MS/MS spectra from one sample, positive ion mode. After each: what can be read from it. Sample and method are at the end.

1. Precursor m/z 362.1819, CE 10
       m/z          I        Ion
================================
  109.1014          8   C8H13+
  123.1052          2
  151.1122         59 C10H15O+
  159.1175          5  C12H15+
  169.1227        100 C10H17O2+
  186.1490          4
  187.1332          2
  214.7607          2
  243.2802          2
  278.0455          4
  303.0286          3
  310.3392          2
  319.9991          2
  321.0573          5
  322.0632          2
  327.1452          5 C16H23O7+ loss of H2O + NH3
  344.1575          2
  345.1198          2
  345.1551         14 C16H25O8+ loss of NH3
  362.1822         11 C16H28NO8+ (precursor)
Assignment: Ion C16H28NO8+, likely [M+NH4]+ of C16H24O8; structure open.

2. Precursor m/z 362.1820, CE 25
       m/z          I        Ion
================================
   55.9920          2
   56.9702          4
   60.0348          2
   78.1092          3
   85.0286         10  C4H5O2+
   87.0467          4
  109.1016         75   C8H13+
  116.0466          4
  123.1173          4   C9H15+
  131.0494          6   C9H7O+
  141.0186          5  C6H5O4+
  141.1277         10  C9H17O+
  151.1122        100 C10H15O+
  153.9770          4
  159.1172         12  C12H15+
  169.1228         80 C10H17O2+
  178.2274          6
  186.1495          3
  214.1796          4
  262.0978          4
  262.8498          4
  277.0504          4
  303.0275          5
  308.8070          4
  315.2107          4
  344.0682          5
Assignment: Ion C16H28NO8+, likely [M+NH4]+ of C16H24O8; structure open.

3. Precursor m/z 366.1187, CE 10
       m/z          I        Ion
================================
  161.0599         64 C10H9O2+
  178.2278          3
  185.0598         10 C12H9O2+
  188.0553          7 C7H10NO5+
  190.0865        100 C11H12NO2+
  206.0661         36 C7H12NO6+
  301.0709         28 C16H13O6+ loss of CH7NO2
  366.1189         98 C17H20NO8+ (precursor)
Assignment: Best ion formula, uncertain: C17H20NO8+.

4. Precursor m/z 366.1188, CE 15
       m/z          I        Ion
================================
   92.1081          2
  117.8530          3
  141.0186          3
  149.9607          3
  160.1202          4
  161.0599        100 C10H9O2+
  163.1479          3
  178.2277         13
  185.0601         24 C12H9O2+
  188.0557         29 C7H10NO5+
  190.0866         68 C11H12NO2+
  206.0662         39 C7H12NO6+
  226.0624          8
  257.0805          5 C15H13O4+
  266.7617          3
  276.9449          3
  283.0603          5 C16H11O5+ loss of CH9NO3
  293.7709          2
  296.1456          3
  301.0711         26 C16H13O6+ loss of CH7NO2
  303.1788          5
  308.3082          2
  324.3661          4
  366.1203         26 C17H20NO8+ (precursor)
Assignment: Best ion formula, uncertain: C17H20NO8+.

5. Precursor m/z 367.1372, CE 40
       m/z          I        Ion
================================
  109.1014          5   C8H13+
  148.0044          3
  191.0712          8 C11H11O3+
  191.1047        100 C10H16NaO2+
  197.0602          2
  367.1377          2 C16H24NaO8+ (precursor)
Assignment: Ion C16H24NaO8+, likely [M+Na]+ of C16H24O8; structure open.

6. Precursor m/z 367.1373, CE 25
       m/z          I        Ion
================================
   72.0647          2
  178.2142          4
  191.0708         15 C11H11O3+
  191.1047        100 C10H16NaO2+
  192.0738          2
  321.1240          4
  323.1207          2
  367.1373         67 C16H24NaO8+ (precursor)
Assignment: Ion C16H24NaO8+, likely [M+Na]+ of C16H24O8; structure open.

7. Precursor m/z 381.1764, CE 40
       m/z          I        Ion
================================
   55.0543          4
   67.0544          5    C5H7+
   69.0700          3
   71.0493          6   C4H7O+
   71.0857          3
   72.0050          3
   81.0699          9    C6H9+
   85.0285          6  C4H5O2+
   93.0700          7    C7H9+
   99.0804          4
  105.0700          5    C8H9+
  107.0858         13   C8H11+
  109.1015         26   C8H13+
  123.1169          8   C9H15+
  131.0860          4
  133.1016         33  C10H13+
  136.0482          6
  140.1602          3
  141.0184         11  C6H5O4+
  141.1277        100  C9H17O+
  151.1121         15 C10H15O+
  159.0804          4 C11H11O+
  169.1226         32 C10H17O2+
  178.2261          2
  190.2046          2
  243.0912          7
  258.7306          3
  261.1019          2
Assignment: Ion C16H29O10+, likely [M+H]+ of C16H28O10; structure open.

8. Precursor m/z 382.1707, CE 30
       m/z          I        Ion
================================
   55.0540          4    C4H7+
   69.0695          3
   81.0696          6    C6H9+
   85.0281          3
   95.0852          3
   97.1009         33   C7H13+
  125.0707          7
  125.0960         21  C8H13O+
  141.0179          2
  143.1064        100 C8H15O2+
  144.1098          7
  153.0652          3
  153.0906          3
  171.1014         67 C9H15O3+
  172.1046          6
  189.1119         43 C9H17O4+
  195.0763         54
  196.0799         13
  207.0990         20
  247.2425          2
  278.0659          3
Assignment: Ion C15H28NO10+, likely [M+NH4]+ of C15H24O10; structure open.

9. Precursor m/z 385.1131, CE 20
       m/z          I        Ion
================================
   95.0493        100   C6H7O+
  141.0183          3
  149.0961          3
  191.0703          3
  191.1431          5 C13H19O+
  209.0809         75 C11H13O4+
  209.1151         21
  209.1534          4
Assignment: Ion C17H21O10+, likely [M+H]+ of C17H20O10; structure open.

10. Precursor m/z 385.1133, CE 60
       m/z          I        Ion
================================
   56.9648          4
   67.0542          2
   79.0541          3
   84.9596          2
   85.0285          4
   91.0542          3
   93.0697          3
   95.0127          4
   95.0493        100   C6H7O+
  105.0697          3
  109.0648          3
  119.0490          5   C8H7O+
  120.0524          3
  121.1009          2
Assignment: Best ion formula, uncertain: C17H21O10+.

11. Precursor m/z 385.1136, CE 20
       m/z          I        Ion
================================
   95.0495        100   C6H7O+
  141.0187          3
  148.1474          2
  176.0718          3
  178.2272          9
  180.7932          2
  191.0705          4 C11H11O3+
  199.1331          3
  209.0813         81 C11H13O4+
  209.1158         12
  209.1546          2
  248.9592          3
  270.0291          2
  299.2402          2
  317.0410          2
  333.8307          3
  381.1568          2
Assignment: Ion C17H21O10+, likely [M+H]+ of C17H20O10; structure open.

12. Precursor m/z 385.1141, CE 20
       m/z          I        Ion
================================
   57.9027          2
   85.0288          2
   95.0495        100   C6H7O+
  172.0350          3
  173.1332          2
  191.0706          4
  191.1440          3
  209.0814         77 C11H13O4+
  209.1152         10
  209.1541          3
  213.1535          2
  214.9173          3
  223.1788          2
  269.0330          3
  343.8002          2
  344.7993          2
  385.1187          5
Assignment: Ion C17H21O10+, likely [M+H]+ of C17H20O10; structure open.

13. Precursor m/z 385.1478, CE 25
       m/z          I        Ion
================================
   82.0421          2
  109.1014          2
  117.0760          2
  131.0492          3
  178.0204          3
  191.1071          4
  199.0213          4
  209.1154        100 C10H18NaO3+
  227.0959          7
  240.8596          3
  245.1063          3
  269.1075          3
  287.8978          2
  297.1022          4
  309.7829          2
  325.0963          2
  329.0673          3
  340.2885          3
  344.0420          2
  367.0576          2
  379.6509          3
  385.1467         12 C16H26NaO9+ (precursor)
Assignment: Composition C16H26NaO9+; not identified further. Another ion of the same compound would help confirm this.

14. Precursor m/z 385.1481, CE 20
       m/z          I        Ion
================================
  191.1057          2
  199.0218          3
  209.0811          4
  209.1153        100 C10H18NaO3+
  209.1534          3
  209.1652          9
  364.3608          2
  385.1472         26 C16H26NaO9+ (precursor)
Assignment: Composition C16H26NaO9+; not identified further. Another ion of the same compound would help confirm this.

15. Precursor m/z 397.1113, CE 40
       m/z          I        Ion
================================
   66.0133          3
   81.0702          3
   85.0285          6  C4H5O2+
   89.0599          4  C4H9O2+
   95.0862          2
  119.0856          7   C9H11+
  125.0963          4
  126.0997          5
  130.0652          4
  141.0184          5  C6H5O4+
  147.1166          3
  178.2254          5
  193.1102          4
  199.0217          5 C6H8NaO6+
  221.0788        100 C10H14NaO4+
  239.0607          4
  239.0770          9 C8H15O8+
  257.0701          4
  284.2963          4
  321.1175          3
Assignment: Ion C16H22NaO10+, likely [M+Na]+ of C16H22O10; structure open.

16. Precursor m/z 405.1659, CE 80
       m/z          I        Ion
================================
   56.9648          6
   71.0128          2
   80.0494          4
   84.9597          3
   85.0285          2
   91.0542          4    C7H7+
   95.0127          2
   95.0490          4   C6H7O+
  107.0493         27   C7H7O+
  121.0761         16  C7H9N2+
  122.0840        100 C7H10N2+•
  123.0918         17 C7H11N2+
  135.0915          4
  229.1337          7 C14H17N2O+
Assignment: Best ion formula, uncertain: C20H25N2O7+.

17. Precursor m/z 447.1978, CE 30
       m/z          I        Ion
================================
   55.0543          5    C4H7+
   71.0856          4   C5H11+
   83.0605         15  C4H7N2+
   84.0447         36  C4H6NO+
   85.0284          5  C4H5O2+
   97.1011         12   C7H13+
  101.0710         13 C4H9N2O+
  125.0963         45  C8H13O+
  129.0661         31 C5H9N2O2+
  130.0500         37 C5H8NO3+
  141.0185         19  C6H5O4+
  142.1229         41 C8H16NO+
  147.0766          3
  208.1337          6 C12H18NO2+
  221.0031          7
  225.1597          7 C12H21N2O2+
  253.1547         19 C13H21N2O3+
  254.1379          5
  261.1010          3
  271.0936         23 C11H15N2O6+
  271.1653          5 C13H23N2O4+
  285.1012          6
  287.0878         27 C11H15N2O7+
  288.0716        100 C11H14NO8+
  305.0979         25 C11H17N2O8+
  331.0654         18
  349.0758         28
  447.1959          6 C19H31N2O10+ (precursor)
Assignment: Composition C19H31N2O10+; not identified further. Likely class: Carboxylic acids and derivatives.

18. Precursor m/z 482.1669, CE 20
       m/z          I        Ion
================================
  100.0760          2
  118.0868          2
  178.2261          6
  189.0550         67 C11H9O3+
  203.0706         22 C12H11O3+
  207.0647          2
  221.0813          3
  288.1235          3
  291.9957          2
  294.1923          2
  296.0460          3
  306.1340         73 C16H20NO5+
  306.1700          3
  365.0599          3
  365.0872        100 C17H17O9+
  379.1023         10 C18H19O9+
  482.1637         28 C22H28NO11+ (precursor)
Assignment: Ion C22H28NO11+, likely [M+H]+ of C22H27NO11; structure open.

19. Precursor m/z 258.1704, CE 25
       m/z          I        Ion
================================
   81.0700          8    C6H9+
   95.0859         15   C7H11+
   98.0602          5  C5H8NO+
  110.0966          7  C7H12N+
  114.0664          8
  135.1171          8  C10H15+
  137.0234          8  C7H5O3+
  138.0268          7
  149.1326         10  C11H17+
  159.1171         16 C12H15+ loss of CH9NO4
  166.1593         10 C11H20N+ loss of C2H4O4
  168.1750         36 C11H22N+ loss of C2H2O4
  177.1279         20 C12H17O+ loss of CH7NO3
  190.0166          9
  194.1543         98 C12H20NO+ loss of CH2O2 + H2O
  202.0164          8
  212.1284          9 C11H18NO3+ loss of C2H6O
  212.1649        100 C12H22NO2+ loss of CH2O2
  212.2014          6
  214.0832          5
  222.1493          5 C13H20NO2+ loss of 2 H2O
  230.0786         22
  235.0929          8
  236.0604          6
  240.0984         20
  240.1959          7
  248.0897          6
  258.1703          5 C13H24NO4+ (precursor)
Assignment: Ion C13H24NO4+, likely [M+H]+ of C13H23NO4; structure open.
Possible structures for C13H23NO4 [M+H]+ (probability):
2-amino-5-[1-(carboxymethyl)cyclohexyl]pentanoic acid, NC(CCCC1(CC(=O)O)CCCCC1)C(=O)O: 19%
not listed: 81%

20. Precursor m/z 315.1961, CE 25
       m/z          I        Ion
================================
  111.0807          3
  112.0837          2
  123.0445          3
  131.0855          3
  133.0650          3
  133.1013          3
  141.1276          3
  147.0805          5 C10H11O+
  162.9910          3
  187.0762          2
  187.1121        100 C13H15O+
  199.1122          6 C14H15O+
  213.1276          4
  214.9181          4
  223.9043          5
  227.1438          6 C16H19O+ loss of C4H8O2
  227.1793          2
  232.9285          8
  233.8886          2
  243.0911          4
  250.9015          3
  251.1793          2
  251.8992          7
  269.1908         15 C19H25O+ loss of CH2O2
  269.9100          4
  297.1861          3
  309.9020          3
  315.1961         58 C20H27O3+ (precursor)
Assignment: Ion C20H27O3+, likely [M+H]+ of C20H26O3; structure open. Likely class: Prenol lipids.
Possible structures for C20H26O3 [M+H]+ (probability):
CC(C)c1ccc2c(c1)C(=O)CC1C(C)(C(=O)O)CCCC21C: 34%
CC(C)c1ccc2c(c1)C(=O)CC1C(C)(OC=O)CCCC21C: 4%
not listed: 62%

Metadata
Study organism: Homo sapiens
Data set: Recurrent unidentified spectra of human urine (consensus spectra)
